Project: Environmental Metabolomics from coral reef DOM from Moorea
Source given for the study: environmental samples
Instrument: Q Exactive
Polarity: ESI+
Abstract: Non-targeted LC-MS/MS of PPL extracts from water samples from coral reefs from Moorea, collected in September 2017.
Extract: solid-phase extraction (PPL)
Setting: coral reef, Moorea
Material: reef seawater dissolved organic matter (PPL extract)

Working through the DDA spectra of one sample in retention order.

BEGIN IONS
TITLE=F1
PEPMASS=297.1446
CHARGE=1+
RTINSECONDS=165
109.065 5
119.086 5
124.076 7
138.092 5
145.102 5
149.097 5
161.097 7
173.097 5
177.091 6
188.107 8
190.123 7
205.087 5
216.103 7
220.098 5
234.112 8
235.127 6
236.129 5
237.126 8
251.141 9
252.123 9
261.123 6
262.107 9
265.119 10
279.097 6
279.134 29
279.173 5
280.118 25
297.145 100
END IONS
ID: Ion formula C14H21N2O5+; adduct and structure open.
Peak assignments: 297.145 precursor; 280.118 C14H18NO5+ loss of NH3; 279.134 C14H19N2O4+ loss of H2O; 265.119 C13H17N2O4+ loss of CH4O; 262.107 C14H16NO4+ loss of H2O + NH3; 261.123 C14H17N2O3+ loss of 2 H2O; 252.123 C13H18NO4+ loss of CH3NO; 236.129 C13H18NO3+ loss of CH3NO2; 234.112 C13H16NO3+ loss of CH5NO2; 220.098 C12H14NO3+ loss of C2H7NO2; 216.103 C13H14NO2+ loss of CH7NO3; 205.087 C12H13O3+ loss of C2H8N2O2; 190.123 C12H16NO+; 188.107 C12H14NO+; 177.091 C11H13O2+; 173.097 C12H13O+; 161.097 C11H13O+; 149.097 C10H13O+; 145.102 C11H13+; 138.092 C8H12NO+; 124.076 C7H10NO+; 119.086 C9H11+; 109.065 C7H9O+

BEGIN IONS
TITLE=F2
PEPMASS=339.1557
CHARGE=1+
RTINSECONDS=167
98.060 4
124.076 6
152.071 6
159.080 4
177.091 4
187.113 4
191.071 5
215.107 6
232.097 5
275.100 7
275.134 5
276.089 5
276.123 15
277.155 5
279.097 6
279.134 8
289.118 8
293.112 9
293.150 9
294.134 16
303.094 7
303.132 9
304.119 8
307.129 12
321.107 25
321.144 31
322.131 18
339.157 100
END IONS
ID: Ion formula C16H23N2O6+; adduct and structure open.
Ranked candidates for C16H22N2O6 [M+H]+: Pyriferine b, C=C1CCC(OC)C(=O)C1=C(O)C1(C)NC(=O)CCC(N)C(=O)O1: 0.13; other: 0.87
Peak assignments: 339.157 precursor; 321.144 C16H21N2O5+ loss of H2O; 307.129 C15H19N2O5+ loss of CH4O; 304.119 C16H18NO5+ loss of H2O + NH3; 294.134 C15H20NO5+ loss of CH3NO; 293.150 C15H21N2O4+ loss of CH2O2; 289.118 C15H17N2O4+ loss of CH6O2; 279.134 C14H19N2O4+ loss of C2H4O2; 279.097 C13H15N2O5+ loss of C3H8O; 277.155 C15H21N2O3+ loss of CH2O3; 276.123 C15H18NO4+ loss of CH5NO2; 232.097 C13H14NO3+; 215.107 C14H15O2+; 191.071 C11H11O3+; 187.113 C13H15O+; 177.091 C11H13O2+; 159.080 C11H11O+; 152.071 C8H10NO2+; 124.076 C7H10NO+; 98.060 C5H8NO+

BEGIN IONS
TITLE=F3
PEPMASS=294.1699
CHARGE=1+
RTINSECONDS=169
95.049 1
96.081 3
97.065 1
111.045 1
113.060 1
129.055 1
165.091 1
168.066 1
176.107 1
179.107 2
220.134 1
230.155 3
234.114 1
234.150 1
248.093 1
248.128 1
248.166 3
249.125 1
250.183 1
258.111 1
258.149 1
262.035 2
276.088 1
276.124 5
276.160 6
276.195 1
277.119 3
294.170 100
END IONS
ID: Ion formula C16H24NO4+; adduct and structure open.
Peak assignments: 294.170 precursor; 276.160 C16H22NO3+ loss of H2O; 258.149 C16H20NO2+ loss of 2 H2O; 248.128 C14H18NO3+ loss of C2H6O; 234.150 C14H20NO2+ loss of C2H4O2; 230.155 C15H20NO+ loss of CH2O2 + H2O; 220.134 C13H18NO2+ loss of C3H6O2; 179.107 C11H15O2+; 176.107 C11H14NO+; 168.066 C8H10NO3+; 165.091 C10H13O2+; 129.055 C6H9O3+; 113.060 C6H9O2+; 111.045 C6H7O2+; 97.065 C6H9O+; 96.081 C6H10N+; 95.049 C6H7O+

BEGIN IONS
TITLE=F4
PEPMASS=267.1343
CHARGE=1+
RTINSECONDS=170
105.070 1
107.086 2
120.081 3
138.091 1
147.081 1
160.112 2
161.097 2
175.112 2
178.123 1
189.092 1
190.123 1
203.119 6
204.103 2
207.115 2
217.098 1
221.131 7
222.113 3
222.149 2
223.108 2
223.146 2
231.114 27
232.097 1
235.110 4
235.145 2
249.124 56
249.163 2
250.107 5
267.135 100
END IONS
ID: C13H19N2O4+; most likely C13H18N2O4 as [M+H]+. No structure assigned.
Peak assignments: 267.135 precursor; 249.124 C13H17N2O3+ loss of H2O; 231.114 C13H15N2O2+ loss of 2 H2O; 222.113 C12H16NO3+ loss of CH3NO; 204.103 C12H14NO2+ loss of CH5NO2; 120.081 C8H10N+

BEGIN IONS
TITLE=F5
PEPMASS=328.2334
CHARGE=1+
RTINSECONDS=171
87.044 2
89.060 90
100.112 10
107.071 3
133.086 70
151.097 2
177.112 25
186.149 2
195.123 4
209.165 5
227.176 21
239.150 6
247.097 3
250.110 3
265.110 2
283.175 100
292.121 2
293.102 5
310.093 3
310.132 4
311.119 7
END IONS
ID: C14H34NO7+; most likely C14H30O7 as [M+NH4]+. No structure assigned. Likely class: Organooxygen compounds.
Peak assignments: 283.175 C12H27O7+ loss of C2H7N; 239.150 C10H23O6+ loss of C4H11NO; 195.123 C8H19O5+; 177.112 C8H17O4+; 133.086 C6H13O3+; 89.060 C4H9O2+

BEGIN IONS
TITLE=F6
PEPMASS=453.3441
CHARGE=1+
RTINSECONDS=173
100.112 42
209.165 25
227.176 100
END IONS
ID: Ion formula C24H45N4O4+; adduct and structure open.
Peak assignments: 227.176 C12H23N2O2+; 209.165 C12H21N2O+; 100.112 C6H14N+

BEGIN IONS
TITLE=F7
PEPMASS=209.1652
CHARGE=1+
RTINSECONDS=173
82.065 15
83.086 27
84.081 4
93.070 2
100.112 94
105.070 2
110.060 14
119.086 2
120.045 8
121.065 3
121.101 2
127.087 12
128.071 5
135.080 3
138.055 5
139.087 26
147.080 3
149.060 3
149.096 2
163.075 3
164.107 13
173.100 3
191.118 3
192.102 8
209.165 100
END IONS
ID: Ion formula C12H21N2O+; adduct and structure open.
Peak assignments: 209.165 precursor; 164.107 C10H14NO+ loss of C2H7N; 139.087 C7H11N2O+ loss of C5H10; 127.087 C6H11N2O+ loss of C6H10; 110.060 C6H8NO+ loss of C6H13N; 100.112 C6H14N+; 84.081 C5H10N+; 83.086 C6H11+; 82.065 C5H8N+

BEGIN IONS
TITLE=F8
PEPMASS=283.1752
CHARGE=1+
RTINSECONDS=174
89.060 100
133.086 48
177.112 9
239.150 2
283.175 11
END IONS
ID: Hexaethylene glycol, C12H26O7, [M+H]+, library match (level 2). SMILES OCCOCCOCCOCCOCCOCCO May be an in-source fragment of F5.
Peak assignments: 283.175 precursor; 239.150 C10H23O6+ loss of C2H4O; 177.112 C8H17O4+ (*CCOCCOCCOCCO); 133.086 C6H13O3+ (*CCOCCOCCO); 89.060 C4H9O2+ (*CCOCCO)

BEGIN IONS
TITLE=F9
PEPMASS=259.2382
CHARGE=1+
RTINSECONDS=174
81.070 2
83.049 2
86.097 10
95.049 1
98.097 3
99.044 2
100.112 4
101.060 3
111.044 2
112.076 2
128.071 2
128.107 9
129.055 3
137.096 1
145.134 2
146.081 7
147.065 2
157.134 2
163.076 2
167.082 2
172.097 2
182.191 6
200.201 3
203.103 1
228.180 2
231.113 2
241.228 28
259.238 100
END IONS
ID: C14H31N2O2+; most likely C14H30N2O2 as [M+H]+. No structure assigned.
Peak assignments: 259.238 precursor; 241.228 C14H29N2O+ loss of H2O; 200.201 C12H26NO+ loss of C2H5NO; 182.191 C12H24N+ loss of C2H7NO2; 157.134 C8H17N2O+; 145.134 C7H17N2O+; 128.107 C7H14NO+; 128.071 C6H10NO2+; 112.076 C6H10NO+; 111.044 C6H7O2+; 101.060 C5H9O2+; 100.112 C6H14N+; 99.044 C5H7O2+; 98.097 C6H12N+; 86.097 C5H12N+; 83.049 C5H7O+; 81.070 C6H9+

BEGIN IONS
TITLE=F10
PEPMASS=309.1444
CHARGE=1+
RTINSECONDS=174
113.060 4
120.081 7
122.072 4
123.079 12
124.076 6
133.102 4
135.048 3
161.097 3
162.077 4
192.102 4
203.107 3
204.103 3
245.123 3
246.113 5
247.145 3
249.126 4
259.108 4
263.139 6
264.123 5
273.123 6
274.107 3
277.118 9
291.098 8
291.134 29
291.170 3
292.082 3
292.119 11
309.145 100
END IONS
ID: Ion formula C15H21N2O5+; adduct and structure open.
Peak assignments: 309.145 precursor; 292.119 C15H18NO5+ loss of NH3; 291.134 C15H19N2O4+ loss of H2O; 277.118 C14H17N2O4+ loss of CH4O; 274.107 C15H16NO4+ loss of H2O + NH3; 273.123 C15H17N2O3+ loss of 2 H2O; 264.123 C14H18NO4+ loss of CH3NO; 263.139 C14H19N2O3+ loss of CH2O2; 259.108 C14H15N2O3+ loss of CH6O2; 247.145 C14H19N2O2+ loss of CH2O3; 246.113 C14H16NO3+ loss of CH5NO2; 204.103 C12H14NO2+; 203.107 C13H15O2+; 192.102 C11H14NO2+; 162.077 C6H12NO4+; 161.097 C11H13O+; 133.102 C10H13+; 124.076 C7H10NO+; 120.081 C8H10N+; 113.060 C6H9O2+

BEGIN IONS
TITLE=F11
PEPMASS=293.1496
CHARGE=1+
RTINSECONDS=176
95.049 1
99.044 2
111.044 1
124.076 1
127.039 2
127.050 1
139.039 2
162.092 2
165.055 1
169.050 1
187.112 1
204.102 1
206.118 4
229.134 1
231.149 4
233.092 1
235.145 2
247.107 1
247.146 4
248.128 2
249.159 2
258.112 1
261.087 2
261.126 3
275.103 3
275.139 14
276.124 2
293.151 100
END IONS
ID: Ion formula probably C15H21N2O4+.
Peak assignments: 293.151 precursor; 276.124 C15H18NO4+ loss of NH3; 275.139 C15H19N2O3+ loss of H2O; 258.112 C15H16NO3+ loss of H2O + NH3; 249.159 C14H21N2O2+ loss of CO2; 248.128 C14H18NO3+ loss of CH3NO; 235.145 C13H19N2O2+ loss of C2H2O2; 233.092 C12H13N2O3+ loss of C3H8O; 231.149 C14H19N2O+ loss of CH2O3; 229.134 C14H17N2O+ loss of CH2O2 + H2O; 206.118 C12H16NO2+ loss of C3H5NO2; 204.102 C12H14NO2+ loss of C3H7NO2; 187.112 C13H15O+; 169.050 C8H9O4+; 165.055 C9H9O3+; 162.092 C10H12NO+; 139.039 C7H7O3+; 127.050 C5H7N2O2+; 127.039 C6H7O3+; 124.076 C7H10NO+; 111.044 C6H7O2+; 99.044 C5H7O2+; 95.049 C6H7O+

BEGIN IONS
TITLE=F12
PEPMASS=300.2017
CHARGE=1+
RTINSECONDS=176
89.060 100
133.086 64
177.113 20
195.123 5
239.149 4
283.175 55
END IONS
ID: C12H26O7, seen as [M+NH4]+; assigned to Hexaethylene glycol, OCCOCCOCCOCCOCCOCCO.
Ranked candidates for C12H26O7 [M+NH4]+: Hexaethylene glycol, OCCOCCOCCOCCOCCOCCO: 0.95; other: 0.05
Peak assignments: 283.175 C12H27O7+ loss of NH3; 195.123 C8H19O5+ (*OCCOCCOCCOCCO); 133.086 C6H13O3+ (*CCOCCOCCO); 89.060 C4H9O2+ (*CCOCCO)

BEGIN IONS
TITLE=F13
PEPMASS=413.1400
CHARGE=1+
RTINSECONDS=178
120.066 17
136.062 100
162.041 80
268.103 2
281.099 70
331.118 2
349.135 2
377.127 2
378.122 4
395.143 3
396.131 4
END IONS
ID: Tentative: N6-Threonylcarbamoyladenosine (C15H20N6O8, [M+H]+), CC(O)C(NC(=O)Nc1ncnc2c1ncn2C1OC(CO)C(O)C1O)C(=O)O, or a close isomer.
Peak assignments: 281.099 C10H13N6O4+; 162.041 C6H4N5O+; 136.062 C5H6N5+; 120.066 C4H10NO3+

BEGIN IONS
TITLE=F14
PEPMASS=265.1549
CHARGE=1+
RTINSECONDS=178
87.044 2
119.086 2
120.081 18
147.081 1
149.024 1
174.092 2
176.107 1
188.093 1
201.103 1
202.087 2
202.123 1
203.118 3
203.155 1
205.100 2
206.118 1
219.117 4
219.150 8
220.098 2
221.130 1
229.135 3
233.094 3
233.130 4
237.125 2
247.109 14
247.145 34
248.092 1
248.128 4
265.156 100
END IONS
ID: C14H21N2O3+; most likely C14H20N2O3 as [M+H]+. No structure assigned.
Peak assignments: 265.156 precursor; 248.128 C14H18NO3+ loss of NH3; 247.145 C14H19N2O2+ loss of H2O; 237.125 C12H17N2O3+ loss of C2H4; 220.098 C12H14NO3+ loss of C2H7N; 219.150 C13H19N2O+ loss of CH2O2; 203.118 C12H15N2O+ loss of C2H6O2; 202.123 C13H16NO+ loss of CH5NO2; 202.087 C12H12NO2+ loss of C2H9NO; 201.103 C12H13N2O+ loss of C2H8O2; 174.092 C11H12NO+ loss of C3H9NO2; 149.024 C8H5O3+; 120.081 C8H10N+; 119.086 C9H11+; 87.044 C4H7O2+

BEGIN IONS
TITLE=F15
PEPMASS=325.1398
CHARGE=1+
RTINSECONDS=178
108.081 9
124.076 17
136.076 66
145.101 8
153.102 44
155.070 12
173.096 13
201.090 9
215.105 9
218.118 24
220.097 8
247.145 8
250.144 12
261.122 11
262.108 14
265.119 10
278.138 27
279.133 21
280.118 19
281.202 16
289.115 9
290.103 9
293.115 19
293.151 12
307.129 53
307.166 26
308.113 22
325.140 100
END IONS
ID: Ion formula C15H21N2O6+; adduct and structure open.
Peak assignments: 325.140 precursor; 308.113 C15H18NO6+ loss of NH3; 307.129 C15H19N2O5+ loss of H2O; 290.103 C15H16NO5+ loss of H2O + NH3; 280.118 C14H18NO5+ loss of CH3NO; 279.133 C14H19N2O4+ loss of CH2O2; 265.119 C13H17N2O4+ loss of C2H4O2; 262.108 C14H16NO4+ loss of CH5NO2; 250.144 C14H20NO3+ loss of CHNO3; 220.097 C12H14NO3+; 218.118 C13H16NO2+; 201.090 C13H13O2+; 173.096 C12H13O+; 155.070 C8H11O3+; 153.102 C8H13N2O+; 145.101 C11H13+; 136.076 C8H10NO+; 124.076 C7H10NO+; 108.081 C7H10N+

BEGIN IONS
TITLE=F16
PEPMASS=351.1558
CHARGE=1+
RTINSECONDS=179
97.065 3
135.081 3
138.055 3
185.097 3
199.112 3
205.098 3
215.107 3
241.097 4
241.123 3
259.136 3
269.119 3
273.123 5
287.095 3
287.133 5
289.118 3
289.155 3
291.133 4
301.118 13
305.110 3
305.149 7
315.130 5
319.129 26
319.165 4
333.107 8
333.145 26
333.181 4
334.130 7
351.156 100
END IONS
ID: Ion formula probably C17H23N2O6+.
Peak assignments: 351.156 precursor; 334.130 C17H20NO6+ loss of NH3; 333.145 C17H21N2O5+ loss of H2O; 319.129 C16H19N2O5+ loss of CH4O; 305.149 C16H21N2O4+ loss of CH2O2; 301.118 C16H17N2O4+ loss of CH6O2; 291.133 C15H19N2O4+ loss of C2H4O2; 289.155 C16H21N2O3+ loss of CH2O3; 289.118 C15H17N2O4+ loss of C2H6O2; 273.123 C15H17N2O3+ loss of C2H6O3; 241.123 C16H17O2+; 241.097 C14H13N2O2+; 215.107 C14H15O2+; 205.098 C11H13N2O2+; 199.112 C14H15O+; 185.097 C13H13O+; 138.055 C7H8NO2+; 135.081 C9H11O+; 97.065 C6H9O+

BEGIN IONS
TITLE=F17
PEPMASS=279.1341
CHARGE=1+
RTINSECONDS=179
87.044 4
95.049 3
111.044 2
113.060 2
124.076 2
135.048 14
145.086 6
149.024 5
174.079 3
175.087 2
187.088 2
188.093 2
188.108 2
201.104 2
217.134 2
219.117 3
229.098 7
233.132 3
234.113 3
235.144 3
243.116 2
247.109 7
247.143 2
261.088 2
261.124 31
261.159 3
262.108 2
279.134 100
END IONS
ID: Ion formula C14H19N2O4+; adduct and structure open.
Peak assignments: 279.134 precursor; 262.108 C14H16NO4+ loss of NH3; 261.124 C14H17N2O3+ loss of H2O; 247.109 C13H15N2O3+ loss of CH4O; 235.144 C13H19N2O2+ loss of CO2; 234.113 C13H16NO3+ loss of CH3NO; 229.098 C13H13N2O2+ loss of CH6O2; 217.134 C13H17N2O+ loss of CH2O3; 188.108 C12H14NO+ loss of C2H5NO3; 187.088 C11H11N2O+ loss of C3H8O3; 175.087 C10H11N2O+; 149.024 C8H5O3+; 145.086 C7H13O3+; 124.076 C7H10NO+; 113.060 C6H9O2+; 111.044 C6H7O2+; 95.049 C6H7O+; 87.044 C4H7O2+

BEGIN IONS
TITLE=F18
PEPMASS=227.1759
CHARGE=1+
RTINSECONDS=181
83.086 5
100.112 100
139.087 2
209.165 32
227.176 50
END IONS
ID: Ion formula C12H23N2O2+; adduct and structure open.
Peak assignments: 227.176 precursor; 209.165 C12H21N2O+ loss of H2O; 100.112 C6H14N+; 83.086 C6H11+

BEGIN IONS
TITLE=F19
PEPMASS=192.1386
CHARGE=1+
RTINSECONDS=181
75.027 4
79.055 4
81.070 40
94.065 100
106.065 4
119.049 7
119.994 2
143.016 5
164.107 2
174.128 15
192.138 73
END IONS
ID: C12H18NO+; most likely C12H17NO as [M+H]+. No structure assigned.
Peak assignments: 192.138 precursor; 174.128 C12H16N+ loss of H2O; 119.049 C8H7O+ loss of C4H11N; 94.065 C6H8N+ loss of C6H10O; 81.070 C6H9+

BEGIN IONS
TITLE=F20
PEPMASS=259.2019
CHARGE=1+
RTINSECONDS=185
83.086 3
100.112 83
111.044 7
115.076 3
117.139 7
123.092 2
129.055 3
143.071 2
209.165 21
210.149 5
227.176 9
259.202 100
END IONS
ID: C13H27N2O3+; most likely C13H26N2O3 as [M+H]+. No structure assigned.
Ranked candidates for C13H26N2O3 [M+H]+: methyl 6-(6-aminohexylamino)-6-oxohexanoate, COC(=O)CCCCC(=O)NCCCCCCN: 0.45; 7-(6-aminohexylamino)-7-oxoheptanoic acid, NCCCCCCNC(=O)CCCCCC(=O)O: 0.18; other: 0.37
Peak assignments: 259.202 precursor; 227.176 C12H23N2O2+ loss of CH4O; 210.149 C12H20NO2+ loss of CH7NO; 209.165 C12H21N2O+ loss of CH6O2; 117.139 C6H17N2+; 111.044 C6H7O2+; 100.112 C6H14N+
